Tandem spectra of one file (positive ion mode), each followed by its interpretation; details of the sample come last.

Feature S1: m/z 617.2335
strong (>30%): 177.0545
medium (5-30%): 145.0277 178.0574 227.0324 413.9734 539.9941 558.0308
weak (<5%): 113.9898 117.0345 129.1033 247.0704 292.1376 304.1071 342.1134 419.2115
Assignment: Likely formula C30H36N2O12 ([M+H]+, ion C30H37N2O12+). Observed at 3.6 min.
Ranked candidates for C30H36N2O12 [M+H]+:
- COc1cc(C=CC(=O)NCCCCNC(=O)C=Cc2ccc(OC3OC(C(=O)O)C(O)C(O)C3O)c(OC)c2)ccc1O (in silico): 20%
- none of these: 80%

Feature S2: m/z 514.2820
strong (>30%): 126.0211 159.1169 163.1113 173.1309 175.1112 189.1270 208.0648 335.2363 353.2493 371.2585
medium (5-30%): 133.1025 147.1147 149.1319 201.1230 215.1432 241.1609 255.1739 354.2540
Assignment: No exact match. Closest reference: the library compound, CC(CCC(=O)NCCS(=O)(=O)O)C1CCC2C3C=CC4CC(=O)CCC4(C)C3CC(O)C12C ([M+H]+ 496.2727), shifted by +18.0106 (+H2O). Ion formula C26H44NO7S+. The scaffold is a hypothesis. Observed at 4.1 min.

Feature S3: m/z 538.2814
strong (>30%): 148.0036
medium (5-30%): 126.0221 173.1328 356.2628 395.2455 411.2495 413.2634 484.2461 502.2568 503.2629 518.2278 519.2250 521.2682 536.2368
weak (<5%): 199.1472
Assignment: The ion is C26H45NNaO7S+. Likely class: Steroids and steroid derivatives. Observed at 4.3 min.

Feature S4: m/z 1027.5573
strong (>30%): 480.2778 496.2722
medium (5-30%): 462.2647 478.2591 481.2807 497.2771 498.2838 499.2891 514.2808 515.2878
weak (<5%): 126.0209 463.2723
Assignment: The ion is C52H87N2O14S2+. This ion alone may not settle the call. Observed at 4.4 min.

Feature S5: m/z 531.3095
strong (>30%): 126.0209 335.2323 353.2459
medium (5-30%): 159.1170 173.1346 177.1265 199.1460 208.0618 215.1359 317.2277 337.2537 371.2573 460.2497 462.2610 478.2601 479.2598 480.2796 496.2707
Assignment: Likely formula C26H43NO7S ([M+NH4]+, ion C26H47N2O7S+). Observed at 4.4 min.
Ranked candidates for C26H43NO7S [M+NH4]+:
- CC(CCC(=O)NCCS(=O)(=O)O)C1CCC2C3C(O)C(=O)C4CC(O)CCC4(C)C3CCC12C (in silico): 9%
- 7-oxo-taurodeoxycholate, CC(CCC(=O)NCCS(=O)(=O)O)C1CCC2C3C(=O)CC4CC(O)CCC4(C)C3CC(O)C12C: 8%
- CC(CCC(=O)NCCS(=O)(=O)O)C1CCC2C3C(OO)C=C4CC(O)CCC4(C)C3CCC12C (in silico): 5%
- none of these: 78%

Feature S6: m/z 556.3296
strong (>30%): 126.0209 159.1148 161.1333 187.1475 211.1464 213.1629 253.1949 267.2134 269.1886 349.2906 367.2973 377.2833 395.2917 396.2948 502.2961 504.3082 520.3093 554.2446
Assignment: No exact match. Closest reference: a known compound, CC(C=CC(=O)NCCS(=O)(=O)O)C1CCC2C3C(O)C(O)C4CC(O)CCC4(C)C3CCC12C ([M+H]+ 514.2833), shifted by +42.0470 (+C3H6). Formula C29H49NO7S, [M+H]+. The scaffold is a hypothesis. Observed at 4.9 min.

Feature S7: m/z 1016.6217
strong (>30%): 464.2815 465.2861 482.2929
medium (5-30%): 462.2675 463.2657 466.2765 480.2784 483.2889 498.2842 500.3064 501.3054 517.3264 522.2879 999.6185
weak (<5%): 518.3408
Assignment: The ion is C52H94N3O12S2+. This ion alone may not settle the call. Observed at 5.1 min.

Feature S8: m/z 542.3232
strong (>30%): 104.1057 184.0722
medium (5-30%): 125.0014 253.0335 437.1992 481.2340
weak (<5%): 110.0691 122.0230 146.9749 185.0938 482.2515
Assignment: Lipid: LPC 20:5 (C28H48NO7P, [M+H]+). Observed at 6.2 min.

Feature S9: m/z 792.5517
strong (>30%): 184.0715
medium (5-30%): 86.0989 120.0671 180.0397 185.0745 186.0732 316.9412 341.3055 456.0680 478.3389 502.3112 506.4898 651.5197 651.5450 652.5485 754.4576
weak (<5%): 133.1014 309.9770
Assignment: The ion is C45H79NO8P+. Likely class: Glycerophospholipids. Observed at 7.7 min.

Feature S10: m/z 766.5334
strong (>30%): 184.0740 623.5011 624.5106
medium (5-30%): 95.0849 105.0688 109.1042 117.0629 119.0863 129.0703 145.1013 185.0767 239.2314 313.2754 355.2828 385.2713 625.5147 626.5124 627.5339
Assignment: Precursor ion composition C43H77NO8P+; no structure assigned. Observed at 7.9 min.

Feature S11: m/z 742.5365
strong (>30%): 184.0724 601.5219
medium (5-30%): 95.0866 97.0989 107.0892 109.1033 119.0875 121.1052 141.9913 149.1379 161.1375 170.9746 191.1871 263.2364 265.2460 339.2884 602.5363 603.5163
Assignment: The ion is C41H77NO8P+. Likely class: Glycerophospholipids. Observed at 8.2 min.

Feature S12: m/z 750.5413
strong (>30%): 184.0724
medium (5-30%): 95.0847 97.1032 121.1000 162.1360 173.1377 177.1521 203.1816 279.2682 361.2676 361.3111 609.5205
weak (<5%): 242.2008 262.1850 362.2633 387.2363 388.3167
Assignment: Tentative composition C43H77NO7P+. Observed at 8.9 min.

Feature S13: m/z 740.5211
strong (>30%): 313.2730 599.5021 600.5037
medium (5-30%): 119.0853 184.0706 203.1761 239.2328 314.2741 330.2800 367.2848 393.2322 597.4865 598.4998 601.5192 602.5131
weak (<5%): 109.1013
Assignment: The ion is C41H75NO8P+. Likely class: Glycerophospholipids. Observed at 9.3 min.

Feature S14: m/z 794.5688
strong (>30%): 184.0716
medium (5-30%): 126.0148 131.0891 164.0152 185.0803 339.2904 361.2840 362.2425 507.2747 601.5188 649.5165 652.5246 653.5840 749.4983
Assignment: The ion is C45H81NO8P+. Observed at 9.4 min.

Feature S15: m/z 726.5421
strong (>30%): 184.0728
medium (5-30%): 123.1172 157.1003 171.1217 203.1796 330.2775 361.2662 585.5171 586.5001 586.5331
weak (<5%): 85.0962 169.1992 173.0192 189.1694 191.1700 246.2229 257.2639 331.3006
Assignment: The ion is C41H77NO7P+. Observed at 9.6 min.

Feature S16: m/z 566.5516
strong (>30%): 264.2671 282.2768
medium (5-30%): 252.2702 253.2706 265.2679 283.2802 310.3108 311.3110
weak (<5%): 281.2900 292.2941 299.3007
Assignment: Fragments are those of a ceramide. Mass fits Cer 18:1;O2/18:0, C36H71NO3, as [M+H]+. Double-bond positions are not determined. Observed at 9.8 min.

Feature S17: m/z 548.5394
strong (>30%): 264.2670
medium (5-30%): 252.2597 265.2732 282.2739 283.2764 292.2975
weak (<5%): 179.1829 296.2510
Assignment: [M+H-H2O]+ of Cer 18:1;O2/18:0, C36H71NO3 (rule-based lipid annotation). Observed at 9.9 min.

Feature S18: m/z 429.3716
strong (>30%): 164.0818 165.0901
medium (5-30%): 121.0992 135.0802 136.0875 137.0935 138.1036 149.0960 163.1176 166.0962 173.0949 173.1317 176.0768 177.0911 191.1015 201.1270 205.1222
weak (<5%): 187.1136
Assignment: The ion is C29H49O2+. Observed at 11.1 min.

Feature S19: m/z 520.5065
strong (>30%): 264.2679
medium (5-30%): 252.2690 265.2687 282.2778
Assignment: The ion is C34H66NO2+. Observed at 12.1 min.

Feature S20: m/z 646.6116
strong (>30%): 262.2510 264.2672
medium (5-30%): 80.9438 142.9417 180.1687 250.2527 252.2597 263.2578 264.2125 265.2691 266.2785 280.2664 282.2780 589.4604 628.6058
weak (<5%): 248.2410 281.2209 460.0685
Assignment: Fragments are those of a ceramide. Mass fits Cer 42:3;O2, C42H79NO3, as [M+H]+. Sum composition; the individual chains are not resolved. Observed at 12.6 min.

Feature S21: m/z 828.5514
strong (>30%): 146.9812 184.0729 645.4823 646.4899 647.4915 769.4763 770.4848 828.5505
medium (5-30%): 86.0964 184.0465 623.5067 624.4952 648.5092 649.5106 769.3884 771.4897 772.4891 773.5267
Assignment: The ion is C46H80NNaO8P+. Observed at 13.2 min.

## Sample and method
Species: Mus musculus
MS platform: maXis
Preparation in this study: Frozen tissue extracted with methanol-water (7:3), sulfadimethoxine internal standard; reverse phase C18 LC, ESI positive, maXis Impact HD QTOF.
Treatment: gavage of Taurocholic acid
Health: healthy
Background: antibiotic treated (ampicillin, vancomycin, neomycin, metronidazole)
Method: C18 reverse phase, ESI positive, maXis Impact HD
Extract: methanol-water (7:3)
Material: gall bladder
Data set: Antibiotic Mice All Tissue
